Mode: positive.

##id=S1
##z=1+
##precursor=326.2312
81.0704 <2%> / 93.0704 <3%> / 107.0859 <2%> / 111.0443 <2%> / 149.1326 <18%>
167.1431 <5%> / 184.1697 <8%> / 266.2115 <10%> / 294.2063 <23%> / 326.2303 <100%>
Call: Unknown. tR 8.0 min.

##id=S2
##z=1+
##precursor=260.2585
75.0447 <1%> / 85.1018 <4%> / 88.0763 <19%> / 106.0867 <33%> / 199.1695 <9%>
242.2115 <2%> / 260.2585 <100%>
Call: The ion is C15H34NO2+. Class: Fatty Acyls. tR 8.2 min.
Peak formulas, by exact mass: 85.1018: C6H13+; 260.2585: precursor

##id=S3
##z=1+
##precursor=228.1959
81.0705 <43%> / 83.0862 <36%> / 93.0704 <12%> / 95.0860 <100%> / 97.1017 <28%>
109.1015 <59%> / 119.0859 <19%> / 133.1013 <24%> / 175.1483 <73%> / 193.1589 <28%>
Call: The ion is C13H26NO2+. Class: Fatty Acyls. tR 8.1 min.
Peak formulas, by exact mass: 81.0705: C6H9+; 83.0862: C6H11+; 93.0704: C7H9+; 95.0860: C7H11+; 97.1017: C7H13+; 109.1015: C8H13+; 119.0859: C9H11+; 133.1013: C10H13+; 175.1483: C13H19+; 193.1589: C13H21O+

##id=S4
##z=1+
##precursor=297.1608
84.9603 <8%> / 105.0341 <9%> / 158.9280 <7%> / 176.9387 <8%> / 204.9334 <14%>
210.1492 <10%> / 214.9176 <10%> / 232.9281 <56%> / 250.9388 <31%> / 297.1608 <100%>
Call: Unassigned. tR 8.0 min.

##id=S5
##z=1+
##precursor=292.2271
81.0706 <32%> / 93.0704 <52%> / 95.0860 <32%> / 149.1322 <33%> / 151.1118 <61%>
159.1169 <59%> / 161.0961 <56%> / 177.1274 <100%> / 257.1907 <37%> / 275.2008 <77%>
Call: Tentative composition C18H30NO2+. tR 8.2 min.
Peak formulas, by exact mass: 81.0706: C6H9+; 93.0704: C7H9+; 95.0860: C7H11+; 149.1322: C11H17+; 151.1118: C10H15O+; 159.1169: C12H15+; 161.0961: C11H13O+; 177.1274: C12H17O+; 257.1907: C18H25O+; 275.2008: C18H27O2+

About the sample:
Source given for the study: environmental samples
MS platform: Q Exactive
Preparation in this study: XAD resin in situ extraction of marine sediment; methanol elution; LC-MS/MS on Q Exactive.
Study design: Marine sediment was sampled with XAD resin used for in situ extraction of metabolites, and analysed by LC-MS/MS. Runs include sediment extracts, blanks, process controls and a QC.
Run details: material: marine sediment; extract: XAD resin in situ extraction
Study: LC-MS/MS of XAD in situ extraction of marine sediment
Keywords: XAD resine, Marine sediment, LC-MS/MS
